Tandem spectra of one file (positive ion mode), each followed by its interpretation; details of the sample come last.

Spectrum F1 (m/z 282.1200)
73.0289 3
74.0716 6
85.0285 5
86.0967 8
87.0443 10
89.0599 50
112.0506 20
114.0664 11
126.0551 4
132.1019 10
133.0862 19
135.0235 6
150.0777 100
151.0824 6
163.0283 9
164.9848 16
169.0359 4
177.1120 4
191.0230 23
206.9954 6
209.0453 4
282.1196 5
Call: The ion is C11H16N5O4+. Class: Purine nucleosides. Eluted at 0.4 min.
Assigned peaks: 85.0285 C4H5O2+ | 86.0967 C5H12N+ | 87.0443 C4H7O2+ | 89.0599 C4H9O2+ | 112.0506 C4H6N3O+ | 114.0664 C4H8N3O+ | 126.0551 C6H8NO2+ | 133.0862 C6H13O3+ | 150.0777 C6H8N5+ | 169.0359 C5H5N4O3+ | 282.1196 C11H16N5O4+ (precursor)

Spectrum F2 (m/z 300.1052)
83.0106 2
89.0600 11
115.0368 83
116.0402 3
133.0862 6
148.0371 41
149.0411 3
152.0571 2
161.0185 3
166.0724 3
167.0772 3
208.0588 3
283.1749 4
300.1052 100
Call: Likely formula C11H19NO7 ([M+Na]+, ion C11H19NNaO7+). Eluted at 0.5 min.
Assigned peaks: 89.0600 C4H9O2+ | 115.0368 C3H8NaO3+ | 133.0862 C6H13O3+ | 148.0371 C6H7NNaO2+ | 208.0588 C8H11NNaO4+ | 300.1052 C11H19NNaO7+ (precursor)

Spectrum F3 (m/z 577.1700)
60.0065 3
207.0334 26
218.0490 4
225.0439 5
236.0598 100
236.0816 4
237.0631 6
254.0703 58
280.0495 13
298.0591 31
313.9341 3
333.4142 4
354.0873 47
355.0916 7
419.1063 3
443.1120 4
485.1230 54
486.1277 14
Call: Unknown. Eluted at 1.3 min.

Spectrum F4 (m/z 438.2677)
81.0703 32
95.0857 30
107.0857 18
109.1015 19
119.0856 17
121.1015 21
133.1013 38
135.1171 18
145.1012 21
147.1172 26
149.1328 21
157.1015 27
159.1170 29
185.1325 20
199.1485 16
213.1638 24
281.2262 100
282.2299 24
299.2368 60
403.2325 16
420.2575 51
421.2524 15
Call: Likely formula C24H39NO4S ([M+H]+, ion C24H40NO4S+). Class: Steroids and steroid derivatives. Eluted at 2.6 min.
Assigned peaks: 81.0703 C6H9+ | 95.0857 C7H11+ | 107.0857 C8H11+ | 109.1015 C8H13+ | 119.0856 C9H11+ | 121.1015 C9H13+ | 133.1013 C10H13+ | 135.1171 C10H15+ | 145.1012 C11H13+ | 147.1172 C11H15+ | 149.1328 C11H17+ | 157.1015 C12H13+ | 159.1170 C12H15+ | 185.1325 C14H17+ | 199.1485 C15H19+ | 213.1638 C16H21+ | 281.2262 C21H29+ | 299.2368 C21H31O+ | 403.2325 C24H35O3S+ | 420.2575 C24H38NO3S+

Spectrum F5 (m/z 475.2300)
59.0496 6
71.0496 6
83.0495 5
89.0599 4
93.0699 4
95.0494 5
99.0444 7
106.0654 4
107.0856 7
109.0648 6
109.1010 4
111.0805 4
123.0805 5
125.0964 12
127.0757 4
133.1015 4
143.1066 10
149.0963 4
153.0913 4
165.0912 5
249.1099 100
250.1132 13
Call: The ion is C24H36NaO8+. Eluted at 2.7 min.
Assigned peaks: 59.0496 C3H7O+ | 71.0496 C4H7O+ | 83.0495 C5H7O+ | 89.0599 C4H9O2+ | 95.0494 C6H7O+ | 99.0444 C5H7O2+ | 107.0856 C8H11+ | 109.0648 C7H9O+ | 109.1010 C8H13+ | 123.0805 C8H11O+ | 125.0964 C8H13O+ | 127.0757 C7H11O2+ | 143.1066 C8H15O2+ | 149.0963 C10H13O+ | 165.0912 C10H13O2+ | 249.1099 C12H18NaO4+

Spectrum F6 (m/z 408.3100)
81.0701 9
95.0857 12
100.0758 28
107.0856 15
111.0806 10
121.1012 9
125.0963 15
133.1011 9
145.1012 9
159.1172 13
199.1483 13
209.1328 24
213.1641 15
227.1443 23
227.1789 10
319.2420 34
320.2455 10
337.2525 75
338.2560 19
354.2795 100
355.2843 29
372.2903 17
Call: Likely formula C24H41NO4 ([M+H]+, ion C24H42NO4+). Class: Steroids and steroid derivatives. Eluted at 3.0 min.
Assigned peaks: 81.0701 C6H9+ | 95.0857 C7H11+ | 100.0758 C5H10NO+ | 107.0856 C8H11+ | 111.0806 C7H11O+ | 121.1012 C9H13+ | 125.0963 C8H13O+ | 133.1011 C10H13+ | 145.1012 C11H13+ | 159.1172 C12H15+ | 199.1483 C15H19+ | 209.1328 C16H17+ | 213.1641 C16H21+ | 319.2420 C24H31+ | 337.2525 C24H33O+ | 354.2795 C24H36NO+ | 372.2903 C24H38NO2+
Candidates for C24H41NO4 [M+H]+, with the chance of each: CC(CCC(N)=O)C1CCC2C3C(O)CC4CC(O)CCC4(C)C3CC(O)C12C: 45% | CC(CCC(=O)O)C1CCC2C3C(O)CC4CC(N)CCC4(C)C3CC(O)C12C: 5% | not listed: 50%

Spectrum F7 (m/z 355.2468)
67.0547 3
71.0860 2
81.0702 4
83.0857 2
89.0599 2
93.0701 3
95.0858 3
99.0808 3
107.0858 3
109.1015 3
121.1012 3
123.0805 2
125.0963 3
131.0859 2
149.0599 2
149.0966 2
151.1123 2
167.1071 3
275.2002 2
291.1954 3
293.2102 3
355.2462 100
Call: Ion formula probably C20H35O5+. Eluted at 3.4 min.
Assigned peaks: 67.0547 C5H7+ | 71.0860 C5H11+ | 81.0702 C6H9+ | 83.0857 C6H11+ | 93.0701 C7H9+ | 95.0858 C7H11+ | 99.0808 C6H11O+ | 107.0858 C8H11+ | 109.1015 C8H13+ | 121.1012 C9H13+ | 123.0805 C8H11O+ | 125.0963 C8H13O+ | 131.0859 C10H11+ | 149.0599 C9H9O2+ | 149.0966 C10H13O+ | 151.1123 C10H15O+ | 167.1071 C10H15O2+ | 275.2002 C18H27O2+ | 291.1954 C18H27O3+ | 293.2102 C18H29O3+ | 355.2462 C20H35O5+ (precursor)

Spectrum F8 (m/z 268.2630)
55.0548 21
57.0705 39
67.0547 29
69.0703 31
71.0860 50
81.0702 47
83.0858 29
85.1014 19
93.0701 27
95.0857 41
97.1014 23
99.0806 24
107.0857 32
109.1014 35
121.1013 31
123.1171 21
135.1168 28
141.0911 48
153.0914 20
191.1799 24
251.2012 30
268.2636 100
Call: The ion is C17H34NO+. Eluted at 3.6 min.
Assigned peaks: 55.0548 C4H7+ | 57.0705 C4H9+ | 67.0547 C5H7+ | 69.0703 C5H9+ | 71.0860 C5H11+ | 81.0702 C6H9+ | 83.0858 C6H11+ | 85.1014 C6H13+ | 93.0701 C7H9+ | 95.0857 C7H11+ | 97.1014 C7H13+ | 99.0806 C6H11O+ | 107.0857 C8H11+ | 109.1014 C8H13+ | 121.1013 C9H13+ | 123.1171 C9H15+ | 135.1168 C10H15+ | 191.1799 C14H23+ | 268.2636 C17H34NO+ (precursor)

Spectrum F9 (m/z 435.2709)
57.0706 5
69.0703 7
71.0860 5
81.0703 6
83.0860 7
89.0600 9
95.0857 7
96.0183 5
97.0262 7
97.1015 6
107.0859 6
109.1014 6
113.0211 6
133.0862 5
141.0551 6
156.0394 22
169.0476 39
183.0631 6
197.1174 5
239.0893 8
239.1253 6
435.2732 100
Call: The ion is C23H40NaO6+. Another ion of the same compound would help confirm this. Eluted at 4.0 min.
Assigned peaks: 57.0706 C4H9+ | 69.0703 C5H9+ | 71.0860 C5H11+ | 81.0703 C6H9+ | 83.0860 C6H11+ | 95.0857 C7H11+ | 97.0262 C3H6NaO2+ | 97.1015 C7H13+ | 107.0859 C8H11+ | 109.1014 C8H13+ | 113.0211 C3H6NaO3+ | 141.0551 C7H9O3+ | 169.0476 C6H10NaO4+ | 183.0631 C7H12NaO4+ | 197.1174 C11H17O3+ | 239.0893 C10H16NaO5+ | 239.1253 C11H20NaO4+ | 435.2732 C23H40NaO6+ (precursor)

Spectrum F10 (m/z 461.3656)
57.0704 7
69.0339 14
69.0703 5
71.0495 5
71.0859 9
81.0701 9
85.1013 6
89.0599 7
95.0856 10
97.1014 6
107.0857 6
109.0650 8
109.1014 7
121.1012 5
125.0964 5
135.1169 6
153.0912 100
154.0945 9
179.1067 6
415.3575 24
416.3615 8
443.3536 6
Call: The ion is C29H49O4+. Eluted at 4.3 min.
Assigned peaks: 57.0704 C4H9+ | 69.0339 C4H5O+ | 69.0703 C5H9+ | 71.0495 C4H7O+ | 71.0859 C5H11+ | 81.0701 C6H9+ | 85.1013 C6H13+ | 95.0856 C7H11+ | 97.1014 C7H13+ | 107.0857 C8H11+ | 109.0650 C7H9O+ | 109.1014 C8H13+ | 121.1012 C9H13+ | 125.0964 C8H13O+ | 135.1169 C10H15+ | 153.0912 C9H13O2+ | 179.1067 C11H15O2+ | 415.3575 C28H47O2+ | 443.3536 C29H47O3+

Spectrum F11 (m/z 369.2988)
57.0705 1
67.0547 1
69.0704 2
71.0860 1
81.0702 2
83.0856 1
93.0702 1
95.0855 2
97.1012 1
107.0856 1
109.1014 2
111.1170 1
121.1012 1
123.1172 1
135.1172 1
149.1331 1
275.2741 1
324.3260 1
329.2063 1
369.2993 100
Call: The ion is C22H41O4+. Eluted at 4.9 min.
Assigned peaks: 57.0705 C4H9+ | 67.0547 C5H7+ | 69.0704 C5H9+ | 71.0860 C5H11+ | 81.0702 C6H9+ | 83.0856 C6H11+ | 93.0702 C7H9+ | 95.0855 C7H11+ | 97.1012 C7H13+ | 107.0856 C8H11+ | 109.1014 C8H13+ | 111.1170 C8H15+ | 121.1012 C9H13+ | 123.1172 C9H15+ | 135.1172 C10H15+ | 149.1331 C11H17+ | 275.2741 C20H35+ | 369.2993 C22H41O4+ (precursor)

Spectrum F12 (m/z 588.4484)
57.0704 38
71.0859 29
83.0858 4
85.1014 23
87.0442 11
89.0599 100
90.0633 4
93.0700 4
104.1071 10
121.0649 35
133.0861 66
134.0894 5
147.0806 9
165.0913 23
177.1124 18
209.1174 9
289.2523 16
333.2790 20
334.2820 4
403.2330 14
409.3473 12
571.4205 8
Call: The ion is C32H62NO8+. Eluted at 5.0 min.
Assigned peaks: 57.0704 C4H9+ | 71.0859 C5H11+ | 83.0858 C6H11+ | 85.1014 C6H13+ | 87.0442 C4H7O2+ | 93.0700 C7H9+ | 121.0649 C8H9O+ | 147.0806 C10H11O+ | 165.0913 C10H13O2+ | 209.1174 C12H17O3+ | 289.2523 C20H33O+ | 403.2330 C20H35O8+ | 409.3473 C29H45O+ | 571.4205 C32H59O8+

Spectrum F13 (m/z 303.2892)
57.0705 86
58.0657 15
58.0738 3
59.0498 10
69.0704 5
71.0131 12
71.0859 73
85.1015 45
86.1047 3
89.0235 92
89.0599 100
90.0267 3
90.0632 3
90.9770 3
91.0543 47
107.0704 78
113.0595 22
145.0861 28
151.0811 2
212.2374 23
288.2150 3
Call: Likely formula C18H38O3 ([M+H]+, ion C18H39O3+). Eluted at 5.2 min.
Assigned peaks: 57.0705 C4H9+ | 59.0498 C3H7O+ | 69.0704 C5H9+ | 71.0859 C5H11+ | 85.1015 C6H13+ | 107.0704 C4H11O3+
Candidates for C18H38O3 [M+H]+, with the chance of each: 2-(2-tetradecoxyethoxy)ethanol, CCCCCCCCCCCCCCOCCOCCO: 37% | not listed: 63%

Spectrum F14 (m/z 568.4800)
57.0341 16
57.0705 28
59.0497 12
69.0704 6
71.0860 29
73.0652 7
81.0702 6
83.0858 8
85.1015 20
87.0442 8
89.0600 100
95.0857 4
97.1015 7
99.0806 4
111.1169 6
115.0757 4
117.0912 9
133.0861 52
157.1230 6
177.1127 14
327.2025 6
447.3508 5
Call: Level 3: related to the [M+NH4]+ ion of Polidocanol, CCCCCCCCCCCCOCCOCCOCCOCCOCCOCCOCCOCCOCCO, with -O2 (-31.9898 Da). Formula C30H62O8, [M+NH4]+. The link is tentative. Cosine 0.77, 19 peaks. Eluted at 5.5 min.
Assigned peaks: 57.0705 C4H9+ | 69.0704 C5H9+ | 71.0860 C5H11+ | 73.0652 C4H9O+ | 83.0858 C6H11+ | 85.1015 C6H13+ | 87.0442 C4H7O2+ | 97.1015 C7H13+ | 99.0806 C6H11O+ | 111.1169 C8H15+ | 117.0912 C6H13O2+ | 327.2025 C14H31O8+

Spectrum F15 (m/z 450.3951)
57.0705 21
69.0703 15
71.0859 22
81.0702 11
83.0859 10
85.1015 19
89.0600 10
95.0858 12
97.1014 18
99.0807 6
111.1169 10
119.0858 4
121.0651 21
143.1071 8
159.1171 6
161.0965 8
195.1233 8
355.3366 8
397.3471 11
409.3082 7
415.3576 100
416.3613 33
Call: Likely formula C28H48O3 ([M+NH4]+, ion C28H52NO3+). Eluted at 5.7 min.
Assigned peaks: 57.0705 C4H9+ | 69.0703 C5H9+ | 71.0859 C5H11+ | 81.0702 C6H9+ | 83.0859 C6H11+ | 85.1015 C6H13+ | 95.0858 C7H11+ | 97.1014 C7H13+ | 99.0807 C6H11O+ | 111.1169 C8H15+ | 121.0651 C8H9O+ | 143.1071 C8H15O2+ | 159.1171 C12H15+ | 161.0965 C11H13O+ | 355.3366 C26H43+ | 397.3471 C28H45O+ | 415.3576 C28H47O2+

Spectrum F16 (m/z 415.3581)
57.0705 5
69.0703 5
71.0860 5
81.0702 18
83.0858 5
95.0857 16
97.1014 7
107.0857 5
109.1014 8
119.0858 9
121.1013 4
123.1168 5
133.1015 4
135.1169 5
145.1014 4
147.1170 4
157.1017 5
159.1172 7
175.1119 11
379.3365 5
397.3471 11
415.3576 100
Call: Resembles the [M+H-H2O]+ spectrum of cholestan-6-oxo-3,5-diol (LMST01010126) (CC(C)CCCC(C)C1CCC2C3CC(=O)C4(O)CC(O)CCC4(C)C3CCC12C, m/z 401.3414); the precursor differs by +CH2. That gives C28H47O2+. Suggests one more CH2 (methylated form or homolog). The scaffold is a hypothesis. Eluted at 5.7 min.
Assigned peaks: 57.0705 C4H9+ | 69.0703 C5H9+ | 71.0860 C5H11+ | 81.0702 C6H9+ | 83.0858 C6H11+ | 95.0857 C7H11+ | 97.1014 C7H13+ | 107.0857 C8H11+ | 109.1014 C8H13+ | 119.0858 C9H11+ | 121.1013 C9H13+ | 123.1168 C9H15+ | 133.1015 C10H13+ | 135.1169 C10H15+ | 145.1014 C11H13+ | 147.1170 C11H15+ | 157.1017 C12H13+ | 159.1172 C12H15+ | 175.1119 C12H15O+ | 379.3365 C28H43+ | 397.3471 C28H45O+ | 415.3576 C28H47O2+ (precursor)

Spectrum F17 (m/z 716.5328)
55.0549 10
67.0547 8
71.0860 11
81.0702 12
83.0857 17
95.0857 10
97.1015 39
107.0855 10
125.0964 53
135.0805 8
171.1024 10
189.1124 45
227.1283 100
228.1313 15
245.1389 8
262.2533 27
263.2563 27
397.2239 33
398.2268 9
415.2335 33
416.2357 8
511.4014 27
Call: The ion is C39H74NO10+. Class: Glycerolipids. Eluted at 5.8 min.
Assigned peaks: 55.0549 C4H7+ | 67.0547 C5H7+ | 71.0860 C5H11+ | 81.0702 C6H9+ | 83.0857 C6H11+ | 95.0857 C7H11+ | 97.1015 C7H13+ | 107.0855 C8H11+ | 125.0964 C8H13O+ | 135.0805 C9H11O+ | 171.1024 C9H15O3+ | 189.1124 C9H17O4+ | 227.1283 C12H19O4+ | 245.1389 C12H21O5+ | 262.2533 C18H32N+ | 415.2335 C21H35O8+ | 511.4014 C30H55O6+

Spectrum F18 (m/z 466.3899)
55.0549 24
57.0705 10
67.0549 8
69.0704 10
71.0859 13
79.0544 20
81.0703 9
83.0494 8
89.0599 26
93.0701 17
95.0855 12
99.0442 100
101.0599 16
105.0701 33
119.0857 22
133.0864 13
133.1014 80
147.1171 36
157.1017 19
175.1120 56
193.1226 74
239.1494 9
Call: Likely formula C28H48O4 ([M+NH4]+, ion C28H52NO4+). Eluted at 5.8 min.
Assigned peaks: 55.0549 C4H7+ | 57.0705 C4H9+ | 67.0549 C5H7+ | 69.0704 C5H9+ | 71.0859 C5H11+ | 79.0544 C6H7+ | 81.0703 C6H9+ | 83.0494 C5H7O+ | 93.0701 C7H9+ | 95.0855 C7H11+ | 99.0442 C5H7O2+ | 101.0599 C5H9O2+ | 105.0701 C8H9+ | 119.0857 C9H11+ | 133.1014 C10H13+ | 147.1171 C11H15+ | 157.1017 C12H13+ | 175.1120 C12H15O+ | 193.1226 C12H17O2+

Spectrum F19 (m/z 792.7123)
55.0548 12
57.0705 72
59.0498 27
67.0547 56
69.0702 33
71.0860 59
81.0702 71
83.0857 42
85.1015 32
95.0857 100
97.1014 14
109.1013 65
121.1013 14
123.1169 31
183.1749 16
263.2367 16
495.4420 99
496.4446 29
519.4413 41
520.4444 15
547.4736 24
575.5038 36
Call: [M+NH4]+ of TG 46:2, C49H90O6 (rule-based lipid annotation). Eluted at 6.0 min.
Assigned peaks: 55.0548 C4H7+ | 57.0705 C4H9+ | 59.0498 C3H7O+ | 67.0547 C5H7+ | 69.0702 C5H9+ | 71.0860 C5H11+ | 81.0702 C6H9+ | 83.0857 C6H11+ | 85.1015 C6H13+ | 95.0857 C7H11+ | 97.1014 C7H13+ | 109.1013 C8H13+ | 121.1013 C9H13+ | 123.1169 C9H15+ | 183.1749 C12H23O+ | 263.2367 C18H31O+ | 495.4420 C31H59O4+ | 519.4413 C33H59O4+ | 547.4736 C35H63O4+ | 575.5038 C37H67O4+

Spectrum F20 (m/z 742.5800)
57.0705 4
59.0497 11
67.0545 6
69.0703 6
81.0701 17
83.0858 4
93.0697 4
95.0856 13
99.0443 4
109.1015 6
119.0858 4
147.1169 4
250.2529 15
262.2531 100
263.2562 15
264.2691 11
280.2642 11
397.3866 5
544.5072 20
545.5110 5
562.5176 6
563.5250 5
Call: Likely formula C42H79NO9 ([M+H]+, ion C42H80NO9+). Class: Sphingolipids. Eluted at 6.1 min.
Assigned peaks: 59.0497 C3H7O+ | 67.0545 C5H7+ | 69.0703 C5H9+ | 81.0701 C6H9+ | 83.0858 C6H11+ | 95.0856 C7H11+ | 109.1015 C8H13+ | 147.1169 C11H15+ | 250.2529 C17H32N+ | 262.2531 C18H32N+ | 264.2691 C18H34N+ | 280.2642 C18H34NO+ | 562.5176 C36H68NO3+

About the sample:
Source: Homo sapiens
Acquired on: Q Exactive
Time: day 3
Material: feces
Method: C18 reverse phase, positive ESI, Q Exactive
Extract: ethanol-water (9:1)
Accession: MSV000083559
